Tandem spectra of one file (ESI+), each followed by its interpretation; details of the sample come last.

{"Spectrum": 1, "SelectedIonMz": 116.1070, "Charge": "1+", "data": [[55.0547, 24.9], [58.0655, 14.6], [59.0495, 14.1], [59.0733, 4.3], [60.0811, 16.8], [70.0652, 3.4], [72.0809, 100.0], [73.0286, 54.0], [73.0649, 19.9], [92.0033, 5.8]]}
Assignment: Ion formula C6H14NO+; adduct and structure open. Confidence 0.98. It comes off at 429 s. CE 53.
Assigned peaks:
- m/z 55.0547 C4H7+ (loss of C2H7NO)
- m/z 58.0655 C3H8N+ (loss of C3H6O)
- m/z 59.0495 C3H7O+ (loss of C3H7N)
- m/z 60.0811 C3H10N+ (loss of C3H4O)
- m/z 72.0809 C4H10N+ (loss of C2H4O)
- m/z 73.0649 C4H9O+ (loss of C2H5N)

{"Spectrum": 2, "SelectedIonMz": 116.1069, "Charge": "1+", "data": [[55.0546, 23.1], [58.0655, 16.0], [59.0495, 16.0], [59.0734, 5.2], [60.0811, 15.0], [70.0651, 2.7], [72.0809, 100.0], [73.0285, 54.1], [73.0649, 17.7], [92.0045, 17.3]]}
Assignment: Ion formula C6H14NO+; adduct and structure open. Confidence 0.98. It comes off at 429 s. CE 53.
Assigned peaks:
- m/z 55.0546 C4H7+ (loss of C2H7NO)
- m/z 58.0655 C3H8N+ (loss of C3H6O)
- m/z 59.0495 C3H7O+ (loss of C3H7N)
- m/z 60.0811 C3H10N+ (loss of C3H4O)
- m/z 72.0809 C4H10N+ (loss of C2H4O)
- m/z 73.0649 C4H9O+ (loss of C2H5N)

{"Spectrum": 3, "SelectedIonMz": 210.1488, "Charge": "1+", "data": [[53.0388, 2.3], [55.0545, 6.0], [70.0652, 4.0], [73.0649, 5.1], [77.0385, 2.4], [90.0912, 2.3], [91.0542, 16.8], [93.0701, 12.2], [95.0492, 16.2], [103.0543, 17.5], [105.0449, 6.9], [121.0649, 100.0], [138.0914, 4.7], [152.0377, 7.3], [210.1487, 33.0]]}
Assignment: Ion formula C12H20NO2+; adduct and structure open. Confidence 1.00. It comes off at 429 s. CE 53.
Assigned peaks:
- m/z 55.0545 C4H7+
- m/z 73.0649 C4H9O+
- m/z 91.0542 C7H7+
- m/z 93.0701 C7H9+
- m/z 95.0492 C6H7O+
- m/z 103.0543 C8H7+
- m/z 121.0649 C8H9O+ (loss of C4H11NO)
- m/z 138.0914 C8H12NO+ (loss of C4H8O)
- m/z 210.1487 C12H20NO2+ precursor

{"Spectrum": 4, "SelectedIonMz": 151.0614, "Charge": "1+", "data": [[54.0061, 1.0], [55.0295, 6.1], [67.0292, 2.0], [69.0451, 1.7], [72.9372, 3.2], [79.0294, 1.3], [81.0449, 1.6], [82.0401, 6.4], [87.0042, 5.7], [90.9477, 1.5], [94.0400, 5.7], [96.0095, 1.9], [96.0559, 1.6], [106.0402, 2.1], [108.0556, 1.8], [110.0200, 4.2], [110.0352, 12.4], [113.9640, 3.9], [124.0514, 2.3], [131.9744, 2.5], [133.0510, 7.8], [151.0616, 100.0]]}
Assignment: Ion formula C6H7N4O+; adduct and structure open. Confidence 1.00. It comes off at 426 s. CE 53.
Assigned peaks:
- m/z 55.0295 C2H3N2+ (loss of C4H4N2O)
- m/z 67.0292 C3H3N2+ (loss of C3H4N2O)
- m/z 69.0451 C3H5N2+ (loss of C3H2N2O)
- m/z 79.0294 C4H3N2+ (loss of C2H4N2O)
- m/z 81.0449 C4H5N2+ (loss of C2H2N2O)
- m/z 82.0401 C3H4N3+ (loss of C3H3NO)
- m/z 94.0400 C4H4N3+ (loss of C2H3NO)
- m/z 96.0559 C4H6N3+ (loss of C2HNO)
- m/z 106.0402 C5H4N3+ (loss of CH3NO)
- m/z 108.0556 C5H6N3+ (loss of HNCO)
- m/z 110.0352 C4H4N3O+ (loss of C2H3N)
- m/z 124.0514 C5H6N3O+ (loss of HCN)
- m/z 133.0510 C6H5N4+ (loss of H2O)
- m/z 151.0616 C6H7N4O+ precursor

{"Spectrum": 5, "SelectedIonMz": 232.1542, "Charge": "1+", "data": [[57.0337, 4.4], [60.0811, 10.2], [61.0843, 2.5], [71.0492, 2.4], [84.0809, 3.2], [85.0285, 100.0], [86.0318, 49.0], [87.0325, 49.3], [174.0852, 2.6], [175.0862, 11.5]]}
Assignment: Ion formula C11H22NO4+; adduct and structure open. Confidence 1.00. It comes off at 426 s. CE 53.
Assigned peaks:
- m/z 57.0337 C3H5O+
- m/z 60.0811 C3H10N+
- m/z 85.0285 C4H5O2+

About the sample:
Species: Mus musculus
Mass spectrometer: Thermo Q Exactive Orbitrap
Study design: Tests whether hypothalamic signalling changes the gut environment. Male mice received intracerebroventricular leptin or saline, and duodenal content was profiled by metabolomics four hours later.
Run details: material: duodenum intestinal content; time: 4 h after injection; treatment: vehicle (saline); treatment group: Vehicle; chromatography: HILIC; Merck SeQuant ZIC-HILIC (150 x 2.1 mm, 5 µm)
Title: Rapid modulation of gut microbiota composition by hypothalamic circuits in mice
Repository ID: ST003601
